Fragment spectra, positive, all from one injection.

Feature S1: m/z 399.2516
57.0724 | 5%
83.0843 | 5% = C6H11+
101.0969 | 10% = C6H13O+
143.0070 | 10%
199.0709 | 75%
243.1015 | 12% = C8H20O6P+
299.1608 | 100% = C12H28O6P+
Annotation: [M+H]+ of Tri(butoxyethyl)phosphate (C18H39O7P); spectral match. CCCCOCCOP(=O)(OCCOCCCC)OCCOCCCC The spectrum does not separate it from CCCCOC(C)OP(=O)(OC(C)OCCCC)OC(C)OCCCC. Compound class: Organic acids and derivatives / Organic phosphoric acids and derivatives. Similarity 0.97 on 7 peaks. It comes off at 21.2 min.

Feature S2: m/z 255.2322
83.0869 | 8% = C6H11+
97.1005 | 10% = C7H13+
121.1013 | 9% = C9H13+
123.1145 | 8%
125.0974 | 8% = C8H13O+
135.1161 | 23% = C10H15+
137.1324 | 8% = C10H17+
139.1131 | 14% = C9H15O+
149.1339 | 27%
153.1264 | 12% = C10H17O+
163.1486 | 22%
167.1435 | 13% = C11H19O+ (C5H12O lost)
181.1604 | 11% = C12H21O+ (C4H10O lost)
195.1703 | 8%
214.0358 | 9%
219.2104 | 98% = C16H27+ (2 H2O lost)
237.2213 | 100% = C16H29O+ (H2O lost)
255.2330 | 77% = C16H31O2+ precursor
Annotation: Ion formula C16H31O2+; adduct and structure open. (p = 1.00). It comes off at 23.4 min.

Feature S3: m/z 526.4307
89.0571 | 12%
133.0863 | 41%
177.1087 | 16%
239.1537 | 5%
265.1721 | 4%
283.1702 | 6%
283.1917 | 3%
327.2009 | 100% = C14H31O8+
444.7973 | 3%
485.2079 | 4%
509.3806 | 6%
509.4124 | 15%
Annotation: Ion formula C27H60NO8+; adduct and structure open. Likely class: Organooxygen compounds. (p = 0.96). It comes off at 22.5 min.

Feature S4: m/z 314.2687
127.1116 | 9% = C8H15O+
133.1013 | 9% = C10H13+
149.0309 | 9%
152.1050 | 6%
155.1054 | 13% = C9H15O2+
169.1266 | 8%
170.1113 | 6%
170.1555 | 13% = C10H20NO+
172.1335 | 34% = C9H18NO2+
186.1497 | 20% = C10H20NO2+
233.2166 | 12%
254.8628 | 13%
255.9707 | 6%
258.8614 | 8%
261.2276 | 10%
273.1183 | 11%
279.2336 | 100% = C18H31O2+ (H2O + NH3 lost)
296.2546 | 80%
Annotation: Ion formula C18H36NO3+; adduct and structure open. (p = 0.97). It comes off at 18.6 min.

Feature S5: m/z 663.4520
327.0689 | 2%
383.1326 | 3%
383.1591 | 1%
439.2033 | 22% = C26H32O4P+
495.2627 | 98% = C30H40O4P+
551.3273 | 100% = C34H48O4P+
607.3865 | 67% = C38H56O4P+ (C4H8 lost)
Annotation: Level 2: Tris(2,4-di-tert-butylphenyl)phosphate | C42H63O4P | [M+H]+ | CC(C)(C)c1ccc(OP(=O)(Oc2ccc(C(C)(C)C)cc2C(C)(C)C)Oc2ccc(C(C)(C)C)cc2C(C)(C)C)c(C(C)(C)C)c1. Compound class: Organic acids and derivatives > Organic phosphoric acids and derivatives. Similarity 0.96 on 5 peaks. It comes off at 29.0 min.

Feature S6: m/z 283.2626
85.1012 | 8% = C6H13+
95.0862 | 8% = C7H11+
121.1009 | 11% = C9H13+
135.1169 | 20% = C10H15+
139.1118 | 13% = C9H15O+
149.1309 | 22% = C11H17+
153.1257 | 17%
163.1467 | 19%
167.1432 | 13% = C11H19O+
177.1615 | 22%
181.1568 | 13%
191.1800 | 14%
195.1739 | 12% = C13H23O+ (C5H12O lost)
205.1958 | 8% = C15H25+ (C3H10O2 lost)
209.1878 | 10%
247.2428 | 100% = C18H31+ (2 H2O lost)
265.2523 | 98% = C18H33O+ (H2O lost)
283.2620 | 54% = C18H35O2+ precursor
Annotation: Ion formula C18H35O2+; adduct and structure open. Likely class: Fatty Acyls. (p = 1.00). It comes off at 24.4 min.

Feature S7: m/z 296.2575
121.1030 | 4% = C9H13+
135.1174 | 6% = C10H15+
141.1255 | 15%
149.0221 | 6%
153.1268 | 13% = C10H17O+
166.0066 | 8%
167.0674 | 5%
183.1376 | 10% = C11H19O2+
184.0193 | 9%
219.2085 | 4%
220.1594 | 4%
223.1271 | 4%
233.2253 | 7% = C17H29+ (CH5NO2 lost)
243.2127 | 8% = C18H27+ (2 H2O + NH3 lost)
251.2363 | 6% = C17H31O+ (CH3NO lost)
261.2204 | 23% = C18H29O+ (H2O + NH3 lost)
279.2337 | 100% = C18H31O2+ (NH3 lost)
296.2582 | 92% = C18H34NO2+ precursor
Annotation: Ion formula C18H34NO2+; adduct and structure open. (p = 0.93). It comes off at 20.6 min.

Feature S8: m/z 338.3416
69.0701 | 2% = C5H9+
97.0991 | 2%
111.1164 | 2% = C8H15+
128.1065 | 2% = C7H14NO+
139.1081 | 2%
149.1349 | 2%
163.1515 | 3%
177.1580 | 2%
239.1722 | 2%
240.2382 | 2%
251.2356 | 2% = C17H31O+ (C5H13N lost)
268.2690 | 2%
281.0487 | 3%
296.2954 | 2% = C19H38NO+ (C3H6 lost)
303.3022 | 12% = C22H39+ (H2O + NH3 lost)
303.3185 | 6%
321.3142 | 23% = C22H41O+ (NH3 lost)
338.3417 | 100% = C22H44NO+ precursor
Annotation: Ion formula C22H44NO+; adduct and structure open. (p = 0.95). It comes off at 25.5 min.

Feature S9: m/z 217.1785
57.0726 | 2%
69.0706 | 17% = C5H9+
71.0504 | 5% = C4H7O+
71.0880 | 4%
73.0672 | 3%
85.1020 | 5% = C6H13+
89.0604 | 10%
111.1170 | 100% = C8H15+
117.0701 | 3%
129.0665 | 10%
129.1282 | 31% = C8H17O+ (C4H8O2 lost)
147.0771 | 4%
155.0709 | 9%
159.1373 | 2%
173.0784 | 14%
199.0920 | 5%
199.1693 | 30% = C12H23O2+ (H2O lost)
217.1778 | 3% = C12H25O3+ precursor
Annotation: C12H25O3+; most likely C12H24O3 as [M+H]+. No structure assigned. (p = 0.95). It comes off at 19.4 min.
Ranked candidates for C12H24O3 [M+H]+: CC(C)C(=O)OCC(C)(C)C(O)C(C)C, p=20% | 3-hydroxy-2,4,4-trimethylpentyl 2-methylpropanoate, CC(C)C(=O)OCC(C)C(O)C(C)(C)C, p=3% | Propanoic acid, 2-methyl-, 2-ethyl-3-hydroxyhexyl ester, CCCC(O)C(CC)COC(=O)C(C)C, p=3% | something else, p=74%

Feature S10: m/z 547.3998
71.0869 | 5% = C5H11+
73.0288 | 7% = C3H5O2+
102.9852 | 19% = C3H3O2S+
111.1143 | 2%
120.9950 | 100% = C3H5O3S+
175.0081 | 11% = C6H7O4S+
193.0159 | 74% = C6H9O5S+
211.0292 | 28% = C6H11O6S+
Annotation: Ion formula C30H59O6S+; adduct and structure open. This ion alone may not settle the call. (p = 0.93). It comes off at 28.0 min.

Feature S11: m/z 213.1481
69.0715 | 7% = C5H9+
83.0856 | 4% = C6H11+
97.1009 | 5% = C7H13+
111.1164 | 25% = C8H15+
121.1008 | 3% = C9H13+ (C3H8O3 lost)
139.1119 | 8% = C9H15O+ (C3H6O2 lost)
149.1311 | 2% = C11H17+ (CH2O2 + H2O lost)
155.1057 | 4% = C9H15O2+ (C3H6O lost)
155.1405 | 3%
157.1221 | 22% = C9H17O2+ (C3H4O lost)
171.1177 | 2%
177.1630 | 4%
185.0783 | 2%
185.1153 | 20%
185.1532 | 21% = C11H21O2+ (CO lost)
195.1349 | 6%
195.1734 | 6%
213.1491 | 100% = C12H21O3+ precursor
Annotation: Ion formula C12H21O3+; adduct and structure open. (p = 0.97). It comes off at 20.8 min.

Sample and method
MS platform: TripleTOF 5600
Method: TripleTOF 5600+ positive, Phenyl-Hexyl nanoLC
Run type: blank
Study: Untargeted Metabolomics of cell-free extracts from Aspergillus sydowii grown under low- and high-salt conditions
